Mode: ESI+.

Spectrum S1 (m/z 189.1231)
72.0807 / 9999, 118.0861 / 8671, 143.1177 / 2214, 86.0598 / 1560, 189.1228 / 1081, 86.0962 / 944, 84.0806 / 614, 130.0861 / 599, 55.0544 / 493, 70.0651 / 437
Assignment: Level 3: related to the [M+H]+ ion of Gly-Val, CC(C)C(NC(=O)CN)C(=O)O, with +CH2 (+14.0157 Da). That gives C8H16N2O3 ([M+H]+). Probably one more CH2 (methylated form or homolog); the site is not known. The formula is firmer than the structure. Retention time: 66 s.
Peaks: 55.0544 C4H7+; 70.0651 C4H8N+; 72.0807 C4H10N+; 84.0806 C5H10N+; 86.0962 C5H12N+; 118.0861 C5H12NO2+ (loss of C3H5NO); 130.0861 C6H12NO2+ (loss of C2H5NO); 143.1177 C7H15N2O+ (loss of CH2O2); 189.1228 C8H17N2O3+ (precursor)

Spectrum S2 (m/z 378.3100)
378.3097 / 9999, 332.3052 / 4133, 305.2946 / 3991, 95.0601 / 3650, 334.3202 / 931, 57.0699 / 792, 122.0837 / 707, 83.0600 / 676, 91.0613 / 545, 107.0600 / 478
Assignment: Formula C22H39N3O2 ([M+H]+), rings plus double bonds: 5. No structure assigned. Retention time: 366 s.
Peaks: 57.0699 C4H9+; 83.0600 C4H7N2+; 95.0601 C5H7N2+; 107.0600 C6H7N2+; 122.0837 C7H10N2+•; 305.2946 C20H37N2+ (loss of C2H3NO2); 332.3052 C21H38N3+ (loss of CH2O2); 334.3202 C21H40N3+ (loss of CO2); 378.3097 C22H40N3O2+ (precursor)

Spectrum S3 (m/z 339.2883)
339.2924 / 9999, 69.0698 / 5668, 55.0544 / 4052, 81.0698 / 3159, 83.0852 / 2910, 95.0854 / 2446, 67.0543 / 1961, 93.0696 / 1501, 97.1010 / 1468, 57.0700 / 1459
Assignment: Unknown. Retention time: 394 s.

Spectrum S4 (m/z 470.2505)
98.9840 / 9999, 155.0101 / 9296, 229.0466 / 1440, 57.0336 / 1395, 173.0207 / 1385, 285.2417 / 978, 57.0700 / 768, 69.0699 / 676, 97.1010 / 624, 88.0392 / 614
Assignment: Ion formula C20H41NO9P+; adduct and structure open. Likely class: Glycerophospholipids. Retention time: 411 s.
Peaks: 57.0336 C3H5O+; 57.0700 C4H9+; 69.0699 C5H9+; 88.0392 C3H6NO2+; 97.1010 C7H13+; 98.9840 H4O4P+; 155.0101 C3H8O5P+; 173.0207 C3H10O6P+; 229.0466 C6H14O7P+; 285.2417 C17H33O3+

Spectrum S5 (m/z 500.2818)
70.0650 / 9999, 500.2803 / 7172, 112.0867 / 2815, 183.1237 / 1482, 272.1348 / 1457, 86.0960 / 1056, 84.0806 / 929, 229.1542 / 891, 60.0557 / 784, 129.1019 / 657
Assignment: Likely formula C21H37N7O7 ([M+H]+, ion C21H38N7O7+). Retention time: 194 s.
Peaks: 70.0650 C4H8N+; 84.0806 C5H10N+; 86.0960 C5H12N+; 112.0867 C5H10N3+; 129.1019 C6H13N2O+; 183.1237 C8H15N4O+; 229.1542 C11H21N2O3+; 272.1348 C10H18N5O4+; 500.2803 C21H38N7O7+ (precursor)

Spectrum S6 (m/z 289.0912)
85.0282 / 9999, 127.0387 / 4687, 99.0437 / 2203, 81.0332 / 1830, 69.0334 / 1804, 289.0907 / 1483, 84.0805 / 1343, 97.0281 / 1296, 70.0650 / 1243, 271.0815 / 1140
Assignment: C12H17O8+ fits the precursor and fragments; [M+H]+ of C12H16O8. Structure not assigned. Retention time: 79 s.
Peaks: 69.0334 C4H5O+; 81.0332 C5H5O+; 85.0282 C4H5O2+; 97.0281 C5H5O2+; 99.0437 C5H7O2+; 127.0387 C6H7O3+; 271.0815 C12H15O7+ (loss of H2O); 289.0907 C12H17O8+ (precursor)

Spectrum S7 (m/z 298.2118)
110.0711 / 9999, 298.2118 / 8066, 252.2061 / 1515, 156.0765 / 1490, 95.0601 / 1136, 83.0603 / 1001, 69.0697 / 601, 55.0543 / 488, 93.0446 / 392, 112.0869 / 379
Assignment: Likely formula C15H27N3O3 ([M+H]+, ion C15H28N3O3+). Likely class: Carboxylic acids and derivatives. Retention time: 238 s.
Peaks: 55.0543 C4H7+; 69.0697 C5H9+; 83.0603 C4H7N2+; 95.0601 C5H7N2+; 110.0711 C5H8N3+; 156.0765 C6H10N3O2+; 252.2061 C14H26N3O+ (loss of CH2O2); 298.2118 C15H28N3O3+ (precursor)

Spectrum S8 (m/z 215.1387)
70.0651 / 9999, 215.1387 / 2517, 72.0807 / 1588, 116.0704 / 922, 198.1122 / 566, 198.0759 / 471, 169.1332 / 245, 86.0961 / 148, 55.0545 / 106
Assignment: H-Pro-Val-OH, C10H18N2O3, [M+H]+, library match (level 2). SMILES CC(C)C(NC(=O)C1CCCN1)C(=O)O. Compound class: Organic acids and derivatives > Carboxylic acids and derivatives. Retention time: 69 s.
Peaks: 55.0545 C4H7+; 70.0651 C4H8N+ pyrrolinium (proline/pyrrolidine immonium); 72.0807 C4H10N+ valine immonium; 86.0961 C5H12N+; 116.0704 C5H10NO2+ from *NC(C(=O)O)C(C)C; 169.1332 C9H17N2O+ (loss of CH2O2); 215.1387 C10H19N2O3+ (precursor)

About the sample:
Sample origin: Mus musculus
Acquired on: Q Exactive
Study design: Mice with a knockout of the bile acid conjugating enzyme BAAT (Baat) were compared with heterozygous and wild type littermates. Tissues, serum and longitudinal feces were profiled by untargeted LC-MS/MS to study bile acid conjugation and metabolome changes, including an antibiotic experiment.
Sample metadata: extract: 70% methanol; material: feces
Data set: BAAT knockout mouse metabolome
Keywords: Mouse, bile acid, BAAT
